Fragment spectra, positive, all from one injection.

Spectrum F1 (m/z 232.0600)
89.039 23 C7H5+ loss of C5H5NO4
98.975 13
103.056 5
116.985 7
130.063 27
131.072 5
134.998 5
140.985 5
143.073 10
158.060 43 C10H8NO+ loss of C2H2O3
158.096 13
186.055 83 C11H8NO2+ loss of CH2O2
187.059 6
190.086 12
204.066 10 C11H10NO3+ loss of CO
214.050 100 C12H8NO3+ loss of H2O
215.055 13
232.061 32 precursor
Which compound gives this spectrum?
The ion is C12H10NO4+. Estimated probability 0.97. Eluted at 2.0 min.

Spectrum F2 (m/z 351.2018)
93.071 4
105.069 4
133.029 11 C8H5O2+
133.099 5
135.118 8 C10H15+
145.022 4
151.109 4
153.128 23 C10H17O+ loss of C6H14O7
172.077 11
175.119 5
177.055 21 C10H9O3+ loss of C6H22O5
178.028 4
193.049 100 C10H9O4+ loss of C6H22O4
260.119 5
277.117 3
315.134 8
332.218 7
333.146 13
What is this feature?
Likely formula C16H30O8 ([M+H]+, ion C16H31O8+). Class: Fatty Acyls. This ion alone may not settle the call. Estimated probability 0.91. Eluted at 2.3 min.

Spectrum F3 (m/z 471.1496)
85.029 2
162.055 12
163.039 100 C9H7O3+
164.042 12
179.035 6 C9H7O4+
325.091 2
Annotation?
The ion is C21H27O12+. Estimated probability 0.98. Eluted at 2.5 min.

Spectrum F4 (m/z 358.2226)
79.054 9 C6H7+
93.070 11 C7H9+
105.069 7 C8H9+
121.100 12
140.107 6 C8H14NO+
148.076 8 C9H10NO+
159.115 8
168.142 7
176.106 7 C11H14NO+ loss of C7H18O5
181.146 7
201.164 10 C15H21+ loss of C3H11NO6
252.197 11
304.191 14 C18H26NO3+ loss of 3 H2O
322.201 23 C18H28NO4+ loss of 2 H2O
323.207 11
340.212 100 C18H30NO5+ loss of H2O
341.216 17
358.224 96 precursor
Annotation?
The ion is C18H32NO6+. Estimated probability 1.00. Eluted at 2.6 min.

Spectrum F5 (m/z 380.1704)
85.029 2
97.029 2
127.039 3
145.049 2
173.083 2
174.091 21 C11H12NO+
175.094 3
186.090 2
200.107 20 C13H14NO+ loss of C6H12O6
201.110 4
216.102 2
218.117 100 C13H16NO2+ loss of C6H10O5
219.121 16
228.102 8 C14H14NO2+ loss of C5H12O5
260.128 5 C15H18NO3+ loss of C4H8O4
336.144 14 C17H22NO6+ loss of C2H4O
337.147 3
380.170 81 precursor
Identity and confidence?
Likely formula C19H25NO7 ([M+H]+, ion C19H26NO7+). Estimated probability 0.97. Eluted at 2.6 min.

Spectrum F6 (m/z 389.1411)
117.034 2 C8H5O+
127.039 5 C6H7O3+
145.028 15 C9H5O2+
149.061 3
161.059 5 C10H9O2+
177.009 2
177.054 34 C10H9O3+
178.054 4
201.006 2
219.018 4
245.099 4 C9H18NaO6+ loss of C6H8O4
279.073 4
297.085 2
327.141 18 C14H24NaO7+ loss of CH2O3
328.145 3
329.121 8
371.130 2 C15H24NaO9+ loss of H2O
389.141 100 precursor
Identity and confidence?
Likely formula C15H26O10 ([M+Na]+, ion C15H26NaO10+). Estimated probability 0.96. Eluted at 2.7 min.
Possible structures for C15H26O10 [M+Na]+ (probability): CC(C)OC1OC(COC(=O)CC(C)(O)CC(=O)O)C(O)C(O)C1O, p=21%; CC(C)OC1OC(CO)C(OC(=O)CC(C)(O)CC(=O)O)C(O)C1O, p=5%; not listed, p=74%

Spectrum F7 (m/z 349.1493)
69.034 3
71.050 1
81.034 10 C5H5O+
85.029 31 C4H5O2+
86.032 2
97.028 5 C5H5O2+
99.044 38 C5H7O2+
100.048 2
103.039 54 C4H7O3+
104.042 3
109.028 27 C6H5O2+
127.039 100 C6H7O3+
128.041 4
135.117 2
145.049 9 C6H9O4+
177.054 2
187.061 8
253.074 2
Best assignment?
The ion is C15H25O9+. Estimated probability 1.00. Eluted at 2.7 min.
Possible structures for C15H26O10 [M+H-H2O]+ (probability): CC(C)OC1OC(COC(=O)CC(C)(O)CC(=O)O)C(O)C(O)C1O, p=30%; CC(C)OC1OC(CO)C(OC(=O)CC(C)(O)CC(=O)O)C(O)C1O, p=7%; not listed, p=63%

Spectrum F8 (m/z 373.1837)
133.101 2 C10H13+
143.084 2
145.101 2 C11H13+
157.101 3 C12H13+
159.116 2 C12H15+
175.113 2
193.120 8 C10H18NaO2+ loss of C6H12O6
195.079 2
195.135 4 C10H20NaO2+ loss of C6H10O6
199.148 5 C15H19+ loss of CH11NaO8
201.036 8 C6H10NaO6+ loss of C10H20O2
203.052 35 C6H12NaO6+ loss of C10H18O2
204.056 2
215.143 3 C15H19O+ loss of CH11NaO7
217.158 5 C15H21O+ loss of CH9NaO7
218.162 2
371.167 10
373.184 100 precursor
Annotation?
Likely formula C16H30O8 ([M+Na]+, ion C16H30NaO8+). Estimated probability 0.93. Eluted at 2.8 min.

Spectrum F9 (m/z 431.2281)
135.081 16 C9H11O+
145.101 22 C11H13+
147.117 29 C11H15+
149.096 15 C10H13O+
157.101 15 C12H13+
159.116 22 C12H15+
161.096 19 C11H13O+
173.095 37 C12H13O+
175.111 95 C12H15O+
177.127 53 C12H17O+
187.148 26 C14H19+
203.143 36 C14H19O+
205.157 16
215.143 100 C15H19O+
233.153 92 C15H21O2+ loss of C6H14O7
251.165 37 C15H23O3+ loss of C6H12O6
269.174 86 C15H25O4+ loss of C6H10O5
270.178 16
What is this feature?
Likely formula C21H34O9 ([M+H]+, ion C21H35O9+). Class: Prenol lipids. Estimated probability 0.99. Eluted at 2.9 min.

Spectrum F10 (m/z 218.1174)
130.066 3 C9H8N+ loss of C4H8O2
131.049 3 C9H7O+ loss of C4H9NO
131.073 7
132.057 3
132.080 4 C9H10N+ loss of C4H6O2
144.082 3
146.096 6 C10H12N+ loss of C3H4O2
158.061 6 C10H8NO+ loss of C3H8O
159.068 31 C10H9NO+•
160.071 3
172.075 4 C11H10NO+ loss of C2H6O
173.083 54 C11H11NO+•
174.091 100 C11H12NO+ loss of C2H4O
175.094 11
200.107 17
201.110 2
216.103 4
218.117 36 precursor
Annotation?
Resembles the [M]+ spectrum of Pycnarrhine (COc1cc2c(cc1O)C=[N+](C)CC2, m/z 192.1019); the precursor differs by +C2H2. Ion formula C13H16NO2+. The scaffold is a hypothesis. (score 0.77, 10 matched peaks). Eluted at 3.0 min.

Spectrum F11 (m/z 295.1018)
69.033 25 C4H5O+
71.014 13 C3H3O2+
73.029 44 C3H5O2+
85.029 65 C4H5O2+
87.045 14 C4H7O2+
97.028 86 C5H5O2+ loss of C6H14O7
98.030 8
101.023 8 C4H5O3+ loss of C7H14O6
103.039 10 C4H7O3+ loss of C7H12O6
109.030 19
115.038 100 C5H7O3+ loss of C6H12O6
116.043 6
127.040 24
133.050 66 C5H9O4+ loss of C6H10O5
145.050 26 C6H9O4+ loss of C5H10O5
146.058 21
174.050 7
229.069 6
What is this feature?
The ion is C11H19O9+. Estimated probability 1.00. Eluted at 3.0 min.

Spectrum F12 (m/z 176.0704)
91.054 5 C7H7+ loss of C3H3NO2
93.058 5
105.045 2
106.065 17 C7H8N+ loss of C3H2O2
108.080 5
116.048 11
119.036 6
120.045 2
130.065 8 C9H8N+ loss of CH2O2
132.045 3
133.051 3
134.059 68 C8H8NO+ loss of C2H2O
135.062 4
137.048 3
161.046 6
162.055 3
174.089 3
176.070 100 precursor
What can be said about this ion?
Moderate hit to 4-Hydroxy-1-methyl-2-quinolone, n1(C)c(=O)cc(O)c2ccccc21; C10H9NO2 as [M+H]+. The formula is firmer than the structure. Compound class: Quinolines and derivatives. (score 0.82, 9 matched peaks). Eluted at 3.1 min.

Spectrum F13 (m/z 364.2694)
60.046 17
81.070 16 C6H9+
91.055 16 C7H7+
93.070 19 C7H9+
95.085 19 C7H11+
105.069 18 C8H9+
119.086 24 C9H11+
131.085 18 C10H11+
133.101 26 C10H13+
135.117 16 C10H15+
145.102 26 C11H13+
159.117 17 C12H15+
274.216 18 C18H28NO+ loss of H10O5
292.227 27 C18H30NO2+ loss of H8O4
310.237 31 C18H32NO3+ loss of 3 H2O
328.248 67 C18H34NO4+ loss of 2 H2O
346.259 100 C18H36NO5+ loss of H2O
347.263 15
What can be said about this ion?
Likely formula C18H37NO6 ([M+H]+, ion C18H38NO6+). Estimated probability 0.98. Eluted at 3.1 min.
Possible structures for C18H37NO6 [M+H]+ (probability): OCCCC(O)CCCCCCCCC(O)C1NC(CO)C(O)C1O, p=23%; OCCCC(O)C(O)CCCCCCCCC1NC(CO)C(O)C1O, p=3%; OCCCCC(O)CCC(O)CCCCCC1NC(CO)C(O)C1O (in silico), p=3%; OCCCCC(O)CCCCCCCC(O)C1NC(CO)C(O)C1O (in silico), p=3%; not listed, p=68%

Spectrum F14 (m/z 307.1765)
114.102 3 C5H12N3+ (piece *CCCCN=C(N)N)
117.033 6 C8H5O+ loss of C7H18N4O2
131.129 2 C5H15N4+ (piece *NCCCCN=C(N)N)
145.028 41 C9H5O2+ loss of C6H18N4O
146.032 4
149.060 5 C9H9O2+ (piece *C=Cc1ccc(O)c(OC)c1)
177.055 100 C10H9O3+ feruloyl acylium
178.058 10
179.060 1
247.144 1 C14H19N2O2+ loss of CH4N2O
248.128 3 C14H18NO3+ (piece *CCCCNC(=O)C=Cc1ccc(O)c(OC)c1)
290.150 2 C15H20N3O3+ loss of NH3
307.176 7 precursor
Best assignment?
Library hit: Feruloyl agmatine; C15H22N4O3; [M+H]+; COc1cc(C=CC(=O)NCCCCN=C(N)N)ccc1O. Class: Phenylpropanoids and polyketides / Cinnamic acids and derivatives. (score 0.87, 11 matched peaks). Eluted at 3.2 min.

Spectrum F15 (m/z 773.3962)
95.086 4
113.060 5 C6H9O2+
123.080 11 C8H11O+
135.117 7 C10H15+
147.117 2
149.096 11 C10H13O+
151.148 2
161.132 6 C12H17+
163.112 7 C11H15O+
165.127 4
179.143 3
189.127 8 C13H17O+
207.138 100 C13H19O2+
208.141 14
209.153 11 C13H21O2+
225.148 15 C13H21O3+
226.152 2
227.163 4
Which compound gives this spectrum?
The ion is C38H61O16+. Estimated probability 0.98. Eluted at 3.2 min.
Possible structures for C19H30O8 [2M+H]+ (probability): CC1=C(C=CC(C)O)C(C)(C)CC(OC2OC(CO)C(O)C(O)C2O)C1=O (in silico), p=13%; Apocynoside I, CC(O)C=CC1C(COC2OC(CO)C(O)C(O)C2O)=CC(=O)CC1(C)C, p=5%; CC1=CC(=O)CC(C)(C)C1=CC(O)C(C)OC1OC(CO)C(O)C(O)C1O, p=4%; CC1=C(C=CC(C)OC2OC(CO)C(O)C(O)C2O)C(C)(C)CC(O)C1=O, p=4%; not listed, p=74%

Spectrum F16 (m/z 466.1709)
127.039 14 C6H7O3+
147.117 11 C11H15+
174.091 24 C11H12NO+
200.107 22 C13H14NO+
201.163 21 C15H21+
203.180 26 C15H23+
218.117 100 C13H16NO2+
219.121 16
228.102 16 C14H14NO2+
268.132 13 C17H18NO2+ loss of C5H10O8
286.143 18 C17H20NO3+ loss of C5H8O7
378.154 13 C19H24NO7+ loss of C3H4O3
380.170 69 C19H26NO7+ loss of C3H2O3
381.173 17
422.181 54 C21H28NO8+ loss of CO2
423.184 17
448.161 13 C22H26NO9+ loss of H2O
466.171 51 precursor
Which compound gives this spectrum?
Precursor ion composition C22H28NO10+; no structure assigned. Eluted at 3.3 min.

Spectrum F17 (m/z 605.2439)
135.080 52 C9H11O+
173.096 9 C12H13O+
187.112 49 C13H15O+
189.091 7 C12H13O2+
199.112 7 C14H15O+
203.106 11 C13H15O2+
215.105 54
216.109 9
217.121 10
227.106 11 C15H15O2+
231.102 25 C14H15O3+
233.117 100 C14H17O3+
234.120 18
245.117 63 C15H17O3+
246.122 16
249.112 6 C14H17O4+
263.127 73 C15H19O4+
264.131 15
What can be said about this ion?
Likely formula C27H40O15 ([M+H]+, ion C27H41O15+). Class: Prenol lipids. Estimated probability 0.98. Eluted at 3.3 min.

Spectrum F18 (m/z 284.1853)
95.086 3
108.079 6
135.116 3
150.128 4 C10H16N+ loss of C5H10O4
164.143 9 C11H18N+ loss of C4H8O4
165.151 10
166.158 17
172.097 2
194.154 19 C12H20NO+ loss of C3H6O3
195.157 3
196.169 4 C12H22NO+ loss of C3H4O3
224.163 11 C13H22NO2+ loss of C2H4O2
226.181 2
264.160 3
266.175 100 C15H24NO3+ loss of H2O
267.178 14
268.189 12
284.184 10 precursor
Best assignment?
The ion is C15H26NO4+. Estimated probability 0.99. Eluted at 3.3 min.

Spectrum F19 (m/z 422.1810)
127.039 2
130.066 2
153.125 3
158.061 4
162.056 2
183.064 2
188.071 40 C11H10NO2+
189.075 5
200.069 2
210.091 12 C14H12NO+
211.097 2
212.073 2
227.094 2
242.117 100 C15H16NO2+ loss of C6H12O6
243.121 16
260.128 30 C15H18NO3+ loss of C6H10O5
261.131 4
422.182 5 precursor
Best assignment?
Likely formula C21H27NO8 ([M+H]+, ion C21H28NO8+). Class: Quinolines and derivatives. Estimated probability 0.93. Eluted at 3.3 min.
Possible structures for C21H27NO8 [M+H]+ (probability): COc1c2c(nc3ccccc13)OC(C)(C)C(OC1OC(CO)C(O)C(O)C1O)C2 (in silico), p=12%; not listed, p=88%

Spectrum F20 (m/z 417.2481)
105.069 19 C8H9+
107.086 19 C8H11+
119.086 16 C9H11+
121.101 19 C9H13+
133.099 17
135.117 16 C10H15+
145.101 20 C11H13+
159.116 39 C12H15+
161.133 100 C12H17+
173.132 17 C13H17+
177.127 24 C12H17O+
201.164 60 C15H21+
217.159 19 C15H21O+
219.174 98 C15H23O+ loss of C6H14O7
235.170 36 C15H23O2+ loss of C6H14O6
237.185 17 C15H25O2+ loss of C6H12O6
242.118 54
375.161 16
What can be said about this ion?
Likely formula C21H36O8 ([M+H]+, ion C21H37O8+). Class: Prenol lipids. Estimated probability 0.93. Eluted at 3.3 min.

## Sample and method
Source given for the study: food metagenome
MS platform: maXis
Method: dilution 1x
Extract: ethanol
Title: GFOP - Food - Plate16 fruit/veg
Repository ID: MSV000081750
